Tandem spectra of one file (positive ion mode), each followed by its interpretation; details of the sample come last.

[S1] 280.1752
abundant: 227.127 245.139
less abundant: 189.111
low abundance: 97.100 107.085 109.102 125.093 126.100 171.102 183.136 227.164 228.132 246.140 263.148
Tentative: MG 9:1;O2 (C12H22O6, [M+NH4]+). (monoacylglycerol). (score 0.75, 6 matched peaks). Eluted at 3.1 min.
Annotated peaks: 107.085 C8H11+ loss of C4H15NO6; 171.102 C9H15O3+ loss of C3H11NO3; 227.127 C12H19O4+ loss of 2 H2O + NH3; 245.139 C12H21O5+ loss of H2O + NH3

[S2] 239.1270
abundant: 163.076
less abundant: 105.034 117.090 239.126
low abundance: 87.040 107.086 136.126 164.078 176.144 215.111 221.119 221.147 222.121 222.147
Ion C13H19O4+, likely [M+H]+ of C13H18O4; structure open. Eluted at 4.4 min.
Ranked candidates for C13H18O4 [M+H]+: 1-(2-hydroxypropoxy)propan-2-yl benzoate, CC(O)COCC(C)OC(=O)c1ccccc1, p=0.38; 1-(1-hydroxypropan-2-yloxy)propan-2-yl benzoate, CC(CO)OCC(C)OC(=O)c1ccccc1, p=0.08; other, p=0.54
Annotated peaks: 105.034 C7H5O+ loss of C6H14O3; 107.086 C8H11+ loss of C5H8O4; 117.090 C6H13O2+ loss of C7H6O2; 163.076 C10H11O2+ loss of C3H8O2; 221.119 C13H17O3+ loss of H2O; 239.126 precursor

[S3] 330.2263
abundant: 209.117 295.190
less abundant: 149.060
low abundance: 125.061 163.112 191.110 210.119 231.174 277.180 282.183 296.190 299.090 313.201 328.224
Ion C17H32NO5+, likely [M+NH4]+ of C17H28O5; structure open. Eluted at 4.0 min.
Annotated peaks: 125.061 C7H9O2+; 149.060 C9H9O2+ loss of C8H23NO3; 163.112 C11H15O+ loss of C6H17NO4; 231.174 C16H23O+ loss of CH9NO4; 277.180 C17H25O3+ loss of 2 H2O + NH3; 295.190 C17H27O4+ loss of H2O + NH3; 313.201 C17H29O5+ loss of NH3

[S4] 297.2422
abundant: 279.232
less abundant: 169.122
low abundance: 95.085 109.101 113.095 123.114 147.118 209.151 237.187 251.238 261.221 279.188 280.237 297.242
Composition C18H33O3+; not identified further. Eluted at 6.6 min.
Annotated peaks: 95.085 C7H11+; 109.101 C8H13+ loss of C10H20O3; 113.095 C7H13O+ loss of C11H20O2; 169.122 C10H17O2+ loss of C8H16O; 251.238 C17H31O+ loss of CH2O2; 261.221 C18H29O+ loss of 2 H2O; 279.232 C18H31O2+ loss of H2O; 297.242 precursor

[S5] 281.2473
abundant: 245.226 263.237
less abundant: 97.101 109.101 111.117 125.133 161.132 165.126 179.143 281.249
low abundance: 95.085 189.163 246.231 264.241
Composition C18H33O2+; not identified further. Class: Fatty Acyls. Eluted at 6.3 min.
Annotated peaks: 95.085 C7H11+ loss of C11H22O2; 97.101 C7H13+ loss of C11H20O2; 109.101 C8H13+ loss of C10H20O2; 111.117 C8H15+ loss of C10H18O2; 125.133 C9H17+ loss of C9H16O2; 165.126 C11H17O+ loss of C7H16O; 179.143 C12H19O+ loss of C6H14O; 245.226 C18H29+ loss of 2 H2O; 263.237 C18H31O+ loss of H2O; 281.249 precursor

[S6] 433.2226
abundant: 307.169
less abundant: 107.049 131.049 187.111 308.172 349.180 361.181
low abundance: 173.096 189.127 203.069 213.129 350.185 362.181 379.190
Ion C24H33O7+, likely [M+H]+ of C24H32O7; structure open. Eluted at 3.8 min.
Annotated peaks: 107.049 C7H7O+; 131.049 C9H7O+; 173.096 C12H13O+; 187.111 C13H15O+; 189.127 C13H17O+; 203.069 C12H11O3+; 307.169 C21H23O2+ loss of C3H10O5; 349.180 C23H25O3+ loss of CH8O4; 361.181 C24H25O3+ loss of H8O4; 379.190 C24H27O4+ loss of 3 H2O

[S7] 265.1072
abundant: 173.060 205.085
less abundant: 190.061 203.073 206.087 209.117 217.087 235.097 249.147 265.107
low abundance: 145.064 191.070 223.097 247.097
Composition C14H17O5+; not identified further. Eluted at 3.2 min.
Annotated peaks: 145.064 C10H9O+ loss of C4H8O4; 173.060 C11H9O2+ loss of C3H8O3; 190.061 C11H10O3+•; 191.070 C11H11O3+ loss of C3H6O2; 205.085 C12H13O3+ loss of C2H4O2; 209.117 C12H17O3+ loss of C2O2; 217.087 C13H13O3+ loss of CH4O2; 223.097 C12H15O4+ loss of C2H2O; 235.097 C13H15O4+ loss of CH2O; 247.097 C14H15O4+ loss of H2O; 265.107 precursor

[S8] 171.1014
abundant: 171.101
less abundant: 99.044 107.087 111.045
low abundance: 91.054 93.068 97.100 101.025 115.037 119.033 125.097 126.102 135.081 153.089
Ion C9H15O3+, likely [M+H]+ of C9H14O3; structure open. Eluted at 4.2 min.
Annotated peaks: 91.054 C7H7+ loss of C2H8O3; 97.100 C7H13+ loss of C2H2O3; 99.044 C5H7O2+ loss of C4H8O; 107.087 C8H11+ loss of CH2O2 + H2O; 111.045 C6H7O2+ loss of C3H8O; 125.097 C8H13O+ loss of CH2O2; 135.081 C9H11O+ loss of 2 H2O; 171.101 precursor

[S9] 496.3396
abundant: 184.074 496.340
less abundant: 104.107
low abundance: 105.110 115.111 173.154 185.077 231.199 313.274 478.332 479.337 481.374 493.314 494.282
lysophosphatidylcholine; LPC 16:0; C24H50NO7P; [M+H]+. Eluted at 6.2 min.
Annotated peaks: 104.107 C5H14NO+; 115.111 C7H15O+; 173.154 C10H21O2+; 184.074 C5H15NO4P+; 313.274 C19H37O3+ loss of C5H14NO4P; 478.332 C24H49NO6P+ loss of H2O; 496.340 precursor

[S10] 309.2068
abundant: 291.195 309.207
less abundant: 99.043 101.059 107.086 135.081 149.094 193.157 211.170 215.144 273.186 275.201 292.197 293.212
Composition C18H29O4+; not identified further. Eluted at 3.7 min.
Annotated peaks: 99.043 C5H7O2+; 101.059 C5H9O2+; 107.086 C8H11+; 135.081 C9H11O+ loss of C9H18O3; 193.157 C13H21O+ loss of C5H8O3; 211.170 C13H23O2+ loss of C5H6O2; 215.144 C15H19O+ loss of C3H10O3; 273.186 C18H25O2+ loss of 2 H2O; 291.195 C18H27O3+ loss of H2O; 309.207 precursor

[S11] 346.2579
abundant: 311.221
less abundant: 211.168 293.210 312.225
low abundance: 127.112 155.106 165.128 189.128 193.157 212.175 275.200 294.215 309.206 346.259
Ion C18H36NO5+, likely [M+NH4]+ of C18H32O5; structure open. Eluted at 3.9 min.
Annotated peaks: 127.112 C8H15O+; 155.106 C9H15O2+ loss of C9H21NO3; 211.168 C13H23O2+ loss of C5H13NO3; 275.200 C18H27O2+ loss of H9NO3; 293.210 C18H29O3+ loss of 2 H2O + NH3; 311.221 C18H31O4+ loss of H2O + NH3; 346.259 precursor

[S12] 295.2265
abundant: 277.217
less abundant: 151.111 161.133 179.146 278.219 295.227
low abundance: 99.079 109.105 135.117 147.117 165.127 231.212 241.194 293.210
Composition C18H31O3+; not identified further. Eluted at 6.3 min.
Annotated peaks: 135.117 C10H15+ loss of C8H16O3; 147.117 C11H15+ loss of C7H16O3; 151.111 C10H15O+ loss of C8H16O2; 161.133 C12H17+ loss of C6H14O3; 165.127 C11H17O+ loss of C7H14O2; 241.194 C18H25+ loss of 3 H2O; 277.217 C18H29O2+ loss of H2O; 295.227 precursor

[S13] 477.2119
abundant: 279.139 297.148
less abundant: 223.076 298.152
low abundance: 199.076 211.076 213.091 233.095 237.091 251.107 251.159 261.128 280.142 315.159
Ion C25H33O9+, likely [M+H]+ of C25H32O9; structure open. Eluted at 3.4 min.
Annotated peaks: 199.076 C13H11O2+; 211.076 C14H11O2+; 213.091 C14H13O2+; 223.076 C15H11O2+; 233.095 C17H13O+; 237.091 C16H13O2+; 251.107 C17H15O2+; 261.128 C19H17O+; 279.139 C19H19O2+ loss of C6H14O7; 297.148 C19H21O3+ loss of C6H12O6; 315.159 C19H23O4+ loss of C6H10O5

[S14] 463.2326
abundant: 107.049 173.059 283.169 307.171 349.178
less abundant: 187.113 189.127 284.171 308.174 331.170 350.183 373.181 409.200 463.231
Ion C25H35O8+, likely [M+H]+ of C25H34O8; structure open. Eluted at 3.8 min.
Ranked candidates for C25H34O8 [M+H]+: OCC1OC(OC(CCCCc2ccc(O)cc2)CCc2ccc(O)cc2)C(O)C(O)C1O, p=0.10; other, p=0.90
Annotated peaks: 107.049 C7H7O+; 173.059 C11H9O2+; 189.127 C13H17O+; 283.169 C19H23O2+ loss of C6H12O6; 331.170 C23H23O2+ loss of C2H12O6; 349.178 C23H25O3+ loss of C2H10O5; 373.181 C25H25O3+ loss of H10O5; 409.200 C25H29O5+ loss of 3 H2O; 463.231 precursor

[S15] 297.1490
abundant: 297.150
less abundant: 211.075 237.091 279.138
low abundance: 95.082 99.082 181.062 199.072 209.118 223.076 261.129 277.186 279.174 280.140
Ion C19H21O3+, likely [M+H]+ of C19H20O3; structure open. Eluted at 4.0 min.
Annotated peaks: 209.118 C12H17O3+ loss of C7H4; 211.075 C14H11O2+ loss of C5H10O; 223.076 C15H11O2+ loss of C4H10O; 237.091 C16H13O2+ loss of C3H8O; 279.138 C19H19O2+ loss of H2O; 297.150 precursor

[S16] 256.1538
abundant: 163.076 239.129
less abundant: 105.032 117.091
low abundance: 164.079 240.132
Composition C13H22NO4+; not identified further. Class: Benzene and substituted derivatives. Eluted at 4.3 min.
Annotated peaks: 105.032 C7H5O+ loss of C6H17NO3; 117.091 C6H13O2+ loss of C7H9NO2; 163.076 C10H11O2+ loss of C3H11NO2; 239.129 C13H19O4+ loss of NH3

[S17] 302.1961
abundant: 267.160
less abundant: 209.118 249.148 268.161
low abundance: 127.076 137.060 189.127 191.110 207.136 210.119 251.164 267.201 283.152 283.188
Ion C15H28NO5+, likely [M+NH4]+ of C15H24O5; structure open. Eluted at 3.3 min.
Annotated peaks: 127.076 C7H11O2+ loss of C8H17NO3; 137.060 C8H9O2+ loss of C7H19NO3; 189.127 C13H17O+ loss of C2H11NO4; 207.136 C13H19O2+ loss of C2H9NO3; 209.118 C12H17O3+ loss of C3H11NO2; 249.148 C15H21O3+ loss of 2 H2O + NH3; 267.160 C15H23O4+ loss of H2O + NH3

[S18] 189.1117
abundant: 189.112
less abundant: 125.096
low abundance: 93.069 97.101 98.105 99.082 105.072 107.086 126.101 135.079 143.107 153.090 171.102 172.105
Azelaic acid, C9H16O4, [M+H]+, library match (level 2). SMILES O=C(O)CCCCCCCC(=O)O. Class: Fatty Acyls. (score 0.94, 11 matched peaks). Eluted at 3.2 min.
Annotated peaks: 97.101 C7H13+ loss of C2H4O4; 107.086 C8H11+ loss of CH6O4; 125.096 C8H13O+ loss of CH2O2 + H2O; 135.079 C9H11O+ loss of 3 H2O; 143.107 C8H15O2+ loss of CH2O2; 153.090 C9H13O2+ loss of 2 H2O; 171.102 C9H15O3+ loss of H2O; 189.112 precursor

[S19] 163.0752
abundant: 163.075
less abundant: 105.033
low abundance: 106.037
Composition C10H11O2+; not identified further. Eluted at 6.3 min.
Ranked candidates: Allyl benzoate, C=CCOC(=O)c1ccccc1 as [M+H]+, p=0.25; Benzoylacetone, CC(=O)CC(=O)c1ccccc1 as [M+H]+, p=0.11; 3-hydroxypropyl benzoate, O=C(OCCCO)c1ccccc1 as [M+H-H2O]+, p=0.06; other, p=0.58
Annotated peaks: 105.033 C7H5O+ loss of C3H6O; 163.075 precursor

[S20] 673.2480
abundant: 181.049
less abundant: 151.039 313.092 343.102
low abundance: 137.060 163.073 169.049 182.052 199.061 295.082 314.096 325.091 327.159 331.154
Composition C34H41O14+; not identified further. Eluted at 3.7 min.
Annotated peaks: 137.060 C8H9O2+; 151.039 C8H7O3+; 169.049 C8H9O4+; 181.049 C9H9O4+; 199.061 C9H11O5+; 295.082 C14H15O7+; 313.092 C14H17O8+; 325.091 C15H17O8+; 331.154 C19H23O5+; 343.102 C15H19O9+

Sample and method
Organism listed for the study: Homo sapiens
Acquired on: maXis
Preparation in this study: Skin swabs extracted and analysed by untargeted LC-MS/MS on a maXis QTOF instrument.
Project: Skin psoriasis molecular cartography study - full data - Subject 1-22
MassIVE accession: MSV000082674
